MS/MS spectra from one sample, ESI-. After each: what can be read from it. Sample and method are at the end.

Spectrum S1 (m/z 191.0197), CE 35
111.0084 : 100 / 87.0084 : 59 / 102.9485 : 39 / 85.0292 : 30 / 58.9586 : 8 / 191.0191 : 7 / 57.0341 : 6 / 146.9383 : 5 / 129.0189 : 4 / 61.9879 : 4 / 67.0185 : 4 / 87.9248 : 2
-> Putatively Citric acid (C6H8O7, [M-H]-): O=C(O)CC(O)(CC(=O)O)C(=O)O No standard was run, so an isomer is possible. Observed at 101 s.
Peak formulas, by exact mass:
  m/z 191.0191 C6H7O7- (precursor)
  m/z 129.0189 C5H5O4- (loss of CH2O3)
  m/z 111.0084 C5H3O3- (loss of CH4O4)
  m/z 87.0084 C3H3O3-
  m/z 85.0292 C4H5O2-
  m/z 67.0185 C4H3O-
  m/z 57.0341 C3H5O-

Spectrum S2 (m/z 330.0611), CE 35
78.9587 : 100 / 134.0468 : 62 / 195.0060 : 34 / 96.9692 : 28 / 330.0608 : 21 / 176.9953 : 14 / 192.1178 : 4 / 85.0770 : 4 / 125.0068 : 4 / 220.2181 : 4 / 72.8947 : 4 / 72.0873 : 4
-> [M-H]-, C10H14N5O6P, Nc1ncnc2c1ncn2C1CC(O)C(COP(=O)(O)O)O1, Deoxyadenosine monophosphate [level 2]. Observed at 119 s.
Peak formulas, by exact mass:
  m/z 330.0608 C10H13N5O6P- (precursor)
  m/z 195.0060 C5H8O6P- (piece *C1CC(O)C(COP(=O)(O)O)O1)
  m/z 176.9953 C5H6O5P-
  m/z 134.0468 C5H4N5- deprotonated adenine
  m/z 96.9692 H2O4P- dihydrogen phosphate
  m/z 78.9587 O3P- metaphosphate

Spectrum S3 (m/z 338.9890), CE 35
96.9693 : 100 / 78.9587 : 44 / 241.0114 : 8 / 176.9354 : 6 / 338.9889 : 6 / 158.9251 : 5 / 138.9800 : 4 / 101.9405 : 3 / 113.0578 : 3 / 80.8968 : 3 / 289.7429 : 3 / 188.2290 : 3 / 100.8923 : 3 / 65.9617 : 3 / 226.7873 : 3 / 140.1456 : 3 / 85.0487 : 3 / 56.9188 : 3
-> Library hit: Fosfructose; C6H14O12P2; [M-H]-; C1(O)(COP(=O)(O)O)OC(COP(=O)(O)O)C(O)C1O. Alternative with the same formula: Fructose 1,6-biphosphate (O=C(C(O)COP(=O)(O)O)C(O)C(O)COP(=O)(O)O). Observed at 80 s.
Peak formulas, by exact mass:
  m/z 338.9889 C6H13O12P2- (precursor)
  m/z 241.0114 C6H10O8P- (loss of H3PO4)
  m/z 138.9800 C2H4O5P-
  m/z 96.9693 H2O4P-
  m/z 78.9587 O3P-

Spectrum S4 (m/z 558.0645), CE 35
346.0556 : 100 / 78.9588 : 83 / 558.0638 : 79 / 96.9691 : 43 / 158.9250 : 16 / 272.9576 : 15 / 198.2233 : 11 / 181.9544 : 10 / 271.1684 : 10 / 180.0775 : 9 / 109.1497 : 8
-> C15H23N5O14P2, [M-H]-: Adenosine 5'-diphosphoribose or an isomer (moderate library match). Nc1ncnc2c1ncn2C1OC(COP(=O)(O)OP(=O)(O)OCC2OC(O)C(O)C2O)C(O)C1O Ambiguous: Nc1ncnc2c1ncn2C1OC(COP(=O)(O)OP(=O)(O)OCC(O)C(O)C(O)C=O)C(O)C1O fits too. Observed at 93 s.
Peak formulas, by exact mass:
  m/z 558.0638 C15H22N5O14P2- (precursor)
  m/z 346.0556 C10H13N5O7P-
  m/z 96.9691 H2O4P-
  m/z 78.9588 O3P-

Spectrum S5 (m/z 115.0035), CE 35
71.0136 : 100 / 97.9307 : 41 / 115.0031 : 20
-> Composition C4H3O4-; not identified further. Estimated probability 1.00. Observed at 118 s.
Peak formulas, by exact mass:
  m/z 115.0031 C4H3O4- (precursor)
  m/z 71.0136 C3H3O2- (loss of CO2)

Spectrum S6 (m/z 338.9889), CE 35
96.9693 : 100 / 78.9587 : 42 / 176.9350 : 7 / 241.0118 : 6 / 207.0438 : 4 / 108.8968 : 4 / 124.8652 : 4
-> Ion C6H13O12P2-, likely [M-H]- of C6H14O12P2; structure open. Likely class: Organooxygen compounds. Estimated probability 0.99. Observed at 117 s.
Possible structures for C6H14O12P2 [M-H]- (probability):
  Fosfructose, O=P(O)(O)OCC1OC(O)(COP(=O)(O)O)C(O)C1O: 0.30
  1,6-di-O-phosphono-fructose, O=C(COP(=O)(O)O)C(O)C(O)C(O)COP(=O)(O)O: 0.14
  Fructose 2,6-bisphosphate, O=P(O)(O)OCC1OC(CO)(OP(=O)(O)O)C(O)C1O: 0.13
  something else: 0.43
Peak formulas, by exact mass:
  m/z 241.0118 C6H10O8P- (loss of H3PO4)
  m/z 96.9693 H2O4P-
  m/z 78.9587 O3P-

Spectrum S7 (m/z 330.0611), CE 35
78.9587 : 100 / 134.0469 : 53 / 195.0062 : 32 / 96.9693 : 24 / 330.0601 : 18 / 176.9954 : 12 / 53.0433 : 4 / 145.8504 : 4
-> Deoxyadenosine monophosphate, C10H14N5O6P, [M-H]-, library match (level 2). SMILES O1C(COP(=O)(O)O)C(O)CC1n1cnc2c(N)ncnc21 Stereochemistry is not determined. Compound class: Nucleosides, nucleotides, and analogues > Purine nucleotides. Observed at 124 s.
Peak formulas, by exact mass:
  m/z 330.0601 C10H13N5O6P- (precursor)
  m/z 195.0062 C5H8O6P- (piece *C1CC(O)C(COP(=O)(O)O)O1)
  m/z 176.9954 C5H6O5P-
  m/z 134.0469 C5H4N5- deprotonated adenine
  m/z 96.9693 H2O4P- dihydrogen phosphate
  m/z 78.9587 O3P- metaphosphate

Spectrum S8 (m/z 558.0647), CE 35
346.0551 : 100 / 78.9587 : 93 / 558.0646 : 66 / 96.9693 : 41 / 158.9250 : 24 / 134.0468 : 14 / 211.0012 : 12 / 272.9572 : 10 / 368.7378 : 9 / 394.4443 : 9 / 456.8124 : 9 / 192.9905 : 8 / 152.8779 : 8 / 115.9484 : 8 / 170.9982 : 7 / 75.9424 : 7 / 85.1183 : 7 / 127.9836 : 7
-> Level 3: C15H23N5O14P2 | [M-H]- | Adenosine 5'-diphosphoribose or isomer | Nc1ncnc2c1ncn2C1OC(COP(=O)(O)OP(=O)(O)OCC2OC(O)C(O)C2O)C(O)C1O Could also be Nc1ncnc2c1ncn2C1OC(COP(=O)(O)OP(=O)(O)OCC(O)C(O)C(O)C=O)C(O)C1O. Compound class: Purine nucleotides. Observed at 88 s.
Peak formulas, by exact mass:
  m/z 558.0646 C15H22N5O14P2- (precursor)
  m/z 346.0551 C10H13N5O7P-
  m/z 211.0012 C5H8O7P-
  m/z 192.9905 C5H6O6P-
  m/z 134.0468 C5H4N5-
  m/z 96.9693 H2O4P-
  m/z 78.9587 O3P-

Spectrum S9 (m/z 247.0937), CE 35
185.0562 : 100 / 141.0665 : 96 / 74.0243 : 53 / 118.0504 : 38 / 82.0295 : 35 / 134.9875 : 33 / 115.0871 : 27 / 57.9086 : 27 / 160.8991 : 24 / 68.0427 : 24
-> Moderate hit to Glu-Thr, C(C)(O)C(NC(=O)C(N)CCC(=O)O)C(=O)O; C9H16N2O6 as [M-H]-. The formula is firmer than the structure. Observed at 77 s.
Peak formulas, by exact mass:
  m/z 185.0562 C7H9N2O4- (loss of C2H6O2)
  m/z 141.0665 C6H9N2O2-
  m/z 118.0504 C4H8NO3-
  m/z 115.0871 C5H11N2O-
  m/z 82.0295 C4H4NO-
  m/z 74.0243 C2H4NO2-

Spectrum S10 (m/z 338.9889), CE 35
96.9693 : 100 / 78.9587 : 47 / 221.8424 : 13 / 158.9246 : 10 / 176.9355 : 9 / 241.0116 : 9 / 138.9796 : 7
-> Ion C6H13O12P2-, likely [M-H]- of C6H14O12P2; structure open. Likely class: Organooxygen compounds. Estimated probability 0.99. Observed at 128 s.
Possible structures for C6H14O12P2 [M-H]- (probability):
  Fosfructose, O=P(O)(O)OCC1OC(O)(COP(=O)(O)O)C(O)C1O: 0.30
  1,6-di-O-phosphono-fructose, O=C(COP(=O)(O)O)C(O)C(O)C(O)COP(=O)(O)O: 0.14
  Fructose 2,6-bisphosphate, O=P(O)(O)OCC1OC(CO)(OP(=O)(O)O)C(O)C1O: 0.13
  something else: 0.43
Peak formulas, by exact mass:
  m/z 241.0116 C6H10O8P- (loss of H3PO4)
  m/z 138.9796 C2H4O5P-
  m/z 96.9693 H2O4P-
  m/z 78.9587 O3P-

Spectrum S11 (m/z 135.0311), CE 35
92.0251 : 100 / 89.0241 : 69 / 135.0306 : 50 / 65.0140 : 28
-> Composition C5H3N4O-; not identified further. Estimated probability 0.99. Observed at 112 s.
Peak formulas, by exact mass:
  m/z 135.0306 C5H3N4O- (precursor)
  m/z 92.0251 C4H2N3- (loss of HNCO)
  m/z 65.0140 C3HN2- (loss of C2H2N2O)

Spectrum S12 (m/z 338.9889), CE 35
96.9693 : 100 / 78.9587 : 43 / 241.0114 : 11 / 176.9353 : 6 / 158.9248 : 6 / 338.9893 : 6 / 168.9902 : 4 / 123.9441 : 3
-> Ion C6H13O12P2-, likely [M-H]- of C6H14O12P2; structure open. Likely class: Organooxygen compounds. Estimated probability 0.99. Observed at 96 s.
Possible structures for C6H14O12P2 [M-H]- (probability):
  Fosfructose, O=P(O)(O)OCC1OC(O)(COP(=O)(O)O)C(O)C1O: 0.30
  1,6-di-O-phosphono-fructose, O=C(COP(=O)(O)O)C(O)C(O)C(O)COP(=O)(O)O: 0.14
  Fructose 2,6-bisphosphate, O=P(O)(O)OCC1OC(CO)(OP(=O)(O)O)C(O)C1O: 0.13
  something else: 0.43
Peak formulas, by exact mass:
  m/z 338.9893 C6H13O12P2- (precursor)
  m/z 241.0114 C6H10O8P- (loss of H3PO4)
  m/z 168.9902 C3H6O6P-
  m/z 96.9693 H2O4P-
  m/z 78.9587 O3P-

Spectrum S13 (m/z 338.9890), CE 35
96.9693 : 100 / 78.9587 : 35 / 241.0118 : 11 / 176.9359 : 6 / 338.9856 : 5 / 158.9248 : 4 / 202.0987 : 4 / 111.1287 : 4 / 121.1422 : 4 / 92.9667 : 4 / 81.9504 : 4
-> Ion C6H13O12P2-, likely [M-H]- of C6H14O12P2; structure open. Likely class: Organooxygen compounds. Estimated probability 0.98. Observed at 107 s.
Possible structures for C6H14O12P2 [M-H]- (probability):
  Fosfructose, O=P(O)(O)OCC1OC(O)(COP(=O)(O)O)C(O)C1O: 0.30
  1,6-di-O-phosphono-fructose, O=C(COP(=O)(O)O)C(O)C(O)C(O)COP(=O)(O)O: 0.14
  Fructose 2,6-bisphosphate, O=P(O)(O)OCC1OC(CO)(OP(=O)(O)O)C(O)C1O: 0.13
  something else: 0.43
Peak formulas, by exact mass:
  m/z 338.9856 C6H13O12P2- (precursor)
  m/z 241.0118 C6H10O8P- (loss of H3PO4)
  m/z 96.9693 H2O4P-
  m/z 78.9587 O3P-

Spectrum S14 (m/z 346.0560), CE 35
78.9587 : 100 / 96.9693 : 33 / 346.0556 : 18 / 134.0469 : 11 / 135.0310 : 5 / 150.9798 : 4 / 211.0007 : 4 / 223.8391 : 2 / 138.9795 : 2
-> C10H14N5O7P, seen as [M-H]-. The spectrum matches adenosine 5'-monophosphate, n1(C2OC(COP(=O)(O)O)C(O)C2O)cnc2c(N)ncnc21 (MSI level 2). The isomer 2'-Deoxyguanosine 5'-monophosphate (Nc1nc(=O)c2ncn(C3CC(O)C(COP(=O)(O)O)O3)c2[nH]1) fits about as well. Observed at 83 s.
Peak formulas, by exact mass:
  m/z 346.0556 C10H13N5O7P- (precursor)
  m/z 211.0007 C5H8O7P-
  m/z 150.9798 C3H4O5P-
  m/z 138.9795 C2H4O5P-
  m/z 134.0469 C5H4N5-
  m/z 96.9693 H2O4P-
  m/z 78.9587 O3P-

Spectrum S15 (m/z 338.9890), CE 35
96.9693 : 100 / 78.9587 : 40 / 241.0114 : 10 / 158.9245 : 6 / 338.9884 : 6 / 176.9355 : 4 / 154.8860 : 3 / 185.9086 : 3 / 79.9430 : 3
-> Ion C6H13O12P2-, likely [M-H]- of C6H14O12P2; structure open. Likely class: Organooxygen compounds. Estimated probability 0.99. Observed at 85 s.
Possible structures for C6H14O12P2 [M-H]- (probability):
  Fosfructose, O=P(O)(O)OCC1OC(O)(COP(=O)(O)O)C(O)C1O: 0.30
  1,6-di-O-phosphono-fructose, O=C(COP(=O)(O)O)C(O)C(O)C(O)COP(=O)(O)O: 0.14
  Fructose 2,6-bisphosphate, O=P(O)(O)OCC1OC(CO)(OP(=O)(O)O)C(O)C1O: 0.13
  something else: 0.43
Peak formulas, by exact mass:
  m/z 338.9884 C6H13O12P2- (precursor)
  m/z 241.0114 C6H10O8P- (loss of H3PO4)
  m/z 96.9693 H2O4P-
  m/z 78.9587 O3P-

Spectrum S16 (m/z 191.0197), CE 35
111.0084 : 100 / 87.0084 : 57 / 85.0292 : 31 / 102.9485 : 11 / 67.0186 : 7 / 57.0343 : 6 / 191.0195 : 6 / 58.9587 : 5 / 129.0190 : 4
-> Level 2: Citric acid | C6H8O7 | [M-H]- | O=C(O)CC(O)(CC(=O)O)C(=O)O No standard was run, so an isomer is possible. Belongs to Organic acids and derivatives > Carboxylic acids and derivatives. Observed at 89 s.
Peak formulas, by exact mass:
  m/z 191.0195 C6H7O7- (precursor)
  m/z 129.0190 C5H5O4- (loss of CH2O3)
  m/z 111.0084 C5H3O3- (loss of CH4O4)
  m/z 87.0084 C3H3O3-
  m/z 85.0292 C4H5O2-
  m/z 67.0186 C4H3O-
  m/z 57.0343 C3H5O-

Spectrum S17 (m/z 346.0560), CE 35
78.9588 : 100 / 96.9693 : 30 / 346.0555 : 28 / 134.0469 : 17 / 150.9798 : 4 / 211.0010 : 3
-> [M-H]- of adenosine 5'-monophosphate (C10H14N5O7P); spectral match. Nc1ncnc2c1ncn2C1OC(COP(=O)(O)O)C(O)C1O The spectrum does not separate it from 3'-AMP (Nc1ncnc2c1ncn2C1OC(CO)C(OP(=O)(O)O)C1O). Observed at 78 s.
Peak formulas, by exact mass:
  m/z 346.0555 C10H13N5O7P- (precursor)
  m/z 211.0010 C5H8O7P-
  m/z 150.9798 C3H4O5P-
  m/z 134.0469 C5H4N5-
  m/z 96.9693 H2O4P-
  m/z 78.9588 O3P-

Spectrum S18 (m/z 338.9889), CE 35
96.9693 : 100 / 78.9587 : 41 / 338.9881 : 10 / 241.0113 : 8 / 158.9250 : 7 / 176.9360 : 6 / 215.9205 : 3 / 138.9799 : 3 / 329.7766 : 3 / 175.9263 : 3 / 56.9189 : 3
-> Ion C6H13O12P2-, likely [M-H]- of C6H14O12P2; structure open. Likely class: Organooxygen compounds. Estimated probability 0.99. Observed at 91 s.
Possible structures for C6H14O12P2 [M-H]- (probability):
  Fosfructose, O=P(O)(O)OCC1OC(O)(COP(=O)(O)O)C(O)C1O: 0.30
  1,6-di-O-phosphono-fructose, O=C(COP(=O)(O)O)C(O)C(O)C(O)COP(=O)(O)O: 0.14
  Fructose 2,6-bisphosphate, O=P(O)(O)OCC1OC(CO)(OP(=O)(O)O)C(O)C1O: 0.13
  something else: 0.43
Peak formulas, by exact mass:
  m/z 338.9881 C6H13O12P2- (precursor)
  m/z 241.0113 C6H10O8P- (loss of H3PO4)
  m/z 96.9693 H2O4P-
  m/z 78.9587 O3P-

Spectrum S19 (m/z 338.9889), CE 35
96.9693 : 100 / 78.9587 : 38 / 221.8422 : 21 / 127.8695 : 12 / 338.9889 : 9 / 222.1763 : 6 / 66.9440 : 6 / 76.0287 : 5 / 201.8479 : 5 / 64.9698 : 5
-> Ion C6H13O12P2-, likely [M-H]- of C6H14O12P2; structure open. Likely class: Organooxygen compounds. Estimated probability 0.98. Observed at 133 s.
Possible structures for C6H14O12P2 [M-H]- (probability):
  1,6-di-O-phosphono-fructose, O=C(COP(=O)(O)O)C(O)C(O)C(O)COP(=O)(O)O: 0.30
  Fosfructose, O=P(O)(O)OCC1OC(O)(COP(=O)(O)O)C(O)C1O: 0.11
  Glucose-1,6-diphosphate, O=P(O)(O)OCC1OC(OP(=O)(O)O)C(O)C(O)C1O: 0.09
  Fructose 2,6-bisphosphate, O=P(O)(O)OCC1OC(CO)(OP(=O)(O)O)C(O)C1O: 0.08
  O=C(C(CO)OP(=O)(O)O)C(O)C(O)COP(=O)(O)O: 0.07
  something else: 0.35
Peak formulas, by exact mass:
  m/z 338.9889 C6H13O12P2- (precursor)
  m/z 96.9693 H2O4P-
  m/z 78.9587 O3P-

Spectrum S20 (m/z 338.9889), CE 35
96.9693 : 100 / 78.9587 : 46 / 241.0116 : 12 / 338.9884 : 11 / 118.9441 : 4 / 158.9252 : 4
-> Ion C6H13O12P2-, likely [M-H]- of C6H14O12P2; structure open. Estimated probability 0.99. Observed at 101 s.
Possible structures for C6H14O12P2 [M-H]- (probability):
  Fosfructose, O=P(O)(O)OCC1OC(O)(COP(=O)(O)O)C(O)C1O: 0.30
  1,6-di-O-phosphono-fructose, O=C(COP(=O)(O)O)C(O)C(O)C(O)COP(=O)(O)O: 0.14
  Fructose 2,6-bisphosphate, O=P(O)(O)OCC1OC(CO)(OP(=O)(O)O)C(O)C1O: 0.13
  something else: 0.43
Peak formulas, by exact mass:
  m/z 338.9884 C6H13O12P2- (precursor)
  m/z 241.0116 C6H10O8P- (loss of H3PO4)
  m/z 96.9693 H2O4P-
  m/z 78.9587 O3P-

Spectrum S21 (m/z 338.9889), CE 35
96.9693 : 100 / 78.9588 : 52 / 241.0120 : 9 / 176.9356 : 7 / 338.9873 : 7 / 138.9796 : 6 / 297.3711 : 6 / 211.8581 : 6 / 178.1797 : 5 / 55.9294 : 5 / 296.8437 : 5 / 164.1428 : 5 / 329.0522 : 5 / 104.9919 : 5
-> Ion C6H13O12P2-, likely [M-H]- of C6H14O12P2; structure open. Estimated probability 0.97. Observed at 112 s.
Possible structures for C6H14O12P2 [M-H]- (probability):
  Fosfructose, O=P(O)(O)OCC1OC(O)(COP(=O)(O)O)C(O)C1O: 0.30
  1,6-di-O-phosphono-fructose, O=C(COP(=O)(O)O)C(O)C(O)C(O)COP(=O)(O)O: 0.14
  Fructose 2,6-bisphosphate, O=P(O)(O)OCC1OC(CO)(OP(=O)(O)O)C(O)C1O: 0.13
  something else: 0.43
Peak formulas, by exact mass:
  m/z 338.9873 C6H13O12P2- (precursor)
  m/z 241.0120 C6H10O8P- (loss of H3PO4)
  m/z 138.9796 C2H4O5P-
  m/z 96.9693 H2O4P-
  m/z 78.9588 O3P-

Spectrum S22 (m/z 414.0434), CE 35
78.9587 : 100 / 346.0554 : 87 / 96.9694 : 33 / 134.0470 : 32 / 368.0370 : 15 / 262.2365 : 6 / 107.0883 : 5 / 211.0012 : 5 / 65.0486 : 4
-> Composition C11H14N5NaO9P-; not identified further. Another ion of the same compound would help confirm this. Estimated probability 0.91. Observed at 79 s.
Peak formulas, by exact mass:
  m/z 368.0370 C10H12N5NaO7P- (loss of CH2O2)
  m/z 346.0554 C10H13N5O7P- (loss of CHNaO2)
  m/z 96.9694 H2O4P-
  m/z 78.9587 O3P-

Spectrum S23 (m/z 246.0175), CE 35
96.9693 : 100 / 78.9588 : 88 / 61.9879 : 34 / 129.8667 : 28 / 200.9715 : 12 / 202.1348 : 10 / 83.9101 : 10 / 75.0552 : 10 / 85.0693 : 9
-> Composition C8H9NO6P-; not identified further. Estimated probability 1.00. Observed at 131 s.
Peak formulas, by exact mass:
  m/z 96.9693 H2O4P-
  m/z 78.9588 O3P-

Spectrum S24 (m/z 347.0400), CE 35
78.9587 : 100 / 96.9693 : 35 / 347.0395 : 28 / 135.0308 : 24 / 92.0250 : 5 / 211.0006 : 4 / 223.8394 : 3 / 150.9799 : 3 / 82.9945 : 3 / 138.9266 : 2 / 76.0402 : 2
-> Putatively Inosine-5'-monophosphate (C10H13N4O8P, [M-H]-): O=c1[nH]cnc2c1ncn2C1OC(COP(=O)(O)O)C(O)C1O. Compound class: Nucleosides, nucleotides, and analogues / Purine nucleotides. Observed at 87 s.
Peak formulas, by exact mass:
  m/z 347.0395 C10H12N4O8P- (precursor)
  m/z 211.0006 C5H8O7P- (piece *C1OC(COP(=O)(O)O)C(O)C1O)
  m/z 150.9799 C3H4O5P-
  m/z 135.0308 C5H3N4O- (piece *n1cnc2c(=O)[nH]cnc21)
  m/z 96.9693 H2O4P- dihydrogen phosphate
  m/z 92.0250 C4H2N3-
  m/z 78.9587 O3P- metaphosphate

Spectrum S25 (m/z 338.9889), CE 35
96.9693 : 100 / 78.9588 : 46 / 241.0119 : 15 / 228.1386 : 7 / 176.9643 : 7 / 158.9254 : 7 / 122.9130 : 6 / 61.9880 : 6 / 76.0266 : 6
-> Ion C6H13O12P2-, likely [M-H]- of C6H14O12P2; structure open. Estimated probability 0.97. Observed at 144 s.
Possible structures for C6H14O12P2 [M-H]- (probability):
  Fosfructose, O=P(O)(O)OCC1OC(O)(COP(=O)(O)O)C(O)C1O: 0.30
  1,6-di-O-phosphono-fructose, O=C(COP(=O)(O)O)C(O)C(O)C(O)COP(=O)(O)O: 0.14
  Fructose 2,6-bisphosphate, O=P(O)(O)OCC1OC(CO)(OP(=O)(O)O)C(O)C1O: 0.13
  something else: 0.43
Peak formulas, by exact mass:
  m/z 241.0119 C6H10O8P- (loss of H3PO4)
  m/z 96.9693 H2O4P-
  m/z 78.9588 O3P-

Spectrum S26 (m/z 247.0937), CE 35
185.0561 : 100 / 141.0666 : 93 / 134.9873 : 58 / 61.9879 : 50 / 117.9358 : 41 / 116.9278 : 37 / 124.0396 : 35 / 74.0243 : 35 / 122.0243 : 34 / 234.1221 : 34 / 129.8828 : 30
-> Composition C9H15N2O6-; not identified further. Likely class: Carboxylic acids and derivatives. Estimated probability 0.93. Observed at 82 s.
Peak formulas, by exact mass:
  m/z 185.0561 C7H9N2O4- (loss of C2H6O2)
  m/z 141.0666 C6H9N2O2-
  m/z 124.0396 C6H6NO2-
  m/z 122.0243 C6H4NO2-
  m/z 74.0243 C2H4NO2-

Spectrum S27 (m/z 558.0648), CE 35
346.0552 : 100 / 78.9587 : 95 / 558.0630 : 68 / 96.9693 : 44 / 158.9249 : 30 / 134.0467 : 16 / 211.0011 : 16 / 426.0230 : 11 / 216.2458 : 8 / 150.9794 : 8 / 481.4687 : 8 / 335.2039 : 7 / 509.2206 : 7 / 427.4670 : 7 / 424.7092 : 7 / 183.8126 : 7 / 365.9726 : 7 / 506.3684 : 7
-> C15H23N5O14P2, seen as [M-H]-. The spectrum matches Adenosine 5'-diphosphoribose, Nc1ncnc2c1ncn2C1OC(COP(=O)(O)OP(=O)(O)OCC2OC(O)C(O)C2O)C(O)C1O (MSI level 2). Could also be Nc1ncnc2c1ncn2C1OC(COP(=O)(O)OP(=O)(O)OCC(O)C(O)C(O)C=O)C(O)C1O. Class: Nucleosides, nucleotides, and analogues / Purine nucleotides. Observed at 82 s.
Peak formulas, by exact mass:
  m/z 558.0630 C15H22N5O14P2- (precursor)
  m/z 346.0552 C10H13N5O7P-
  m/z 211.0011 C5H8O7P-
  m/z 150.9794 C3H4O5P-
  m/z 134.0467 C5H4N5-
  m/z 96.9693 H2O4P-
  m/z 78.9587 O3P-

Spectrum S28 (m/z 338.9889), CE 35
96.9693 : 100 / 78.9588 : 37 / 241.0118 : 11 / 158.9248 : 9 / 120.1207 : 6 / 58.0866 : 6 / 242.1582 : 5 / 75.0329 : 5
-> Ion C6H13O12P2-, likely [M-H]- of C6H14O12P2; structure open. Likely class: Organooxygen compounds. Estimated probability 0.98. Observed at 139 s.
Possible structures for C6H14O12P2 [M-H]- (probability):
  Fosfructose, O=P(O)(O)OCC1OC(O)(COP(=O)(O)O)C(O)C1O: 0.30
  1,6-di-O-phosphono-fructose, O=C(COP(=O)(O)O)C(O)C(O)C(O)COP(=O)(O)O: 0.14
  Fructose 2,6-bisphosphate, O=P(O)(O)OCC1OC(CO)(OP(=O)(O)O)C(O)C1O: 0.13
  something else: 0.43
Peak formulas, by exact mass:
  m/z 241.0118 C6H10O8P- (loss of H3PO4)
  m/z 96.9693 H2O4P-
  m/z 78.9588 O3P-

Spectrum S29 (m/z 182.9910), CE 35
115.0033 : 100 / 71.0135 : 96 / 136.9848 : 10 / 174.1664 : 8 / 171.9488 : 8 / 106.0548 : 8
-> Composition C5H4NaO6-; not identified further. Another ion of the same compound would help confirm this. Estimated probability 0.98. Observed at 117 s.
Peak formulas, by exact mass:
  m/z 136.9848 C4H2NaO4- (loss of CH2O2)
  m/z 115.0033 C4H3O4- (loss of CHNaO2)
  m/z 71.0135 C3H3O2-

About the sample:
Organism or sample type: Vibrio cholerae
Acquired on: Thermo Fusion Orbitrap
Material: bacterial cells
Method: rp neg
Strain: N16961 background
This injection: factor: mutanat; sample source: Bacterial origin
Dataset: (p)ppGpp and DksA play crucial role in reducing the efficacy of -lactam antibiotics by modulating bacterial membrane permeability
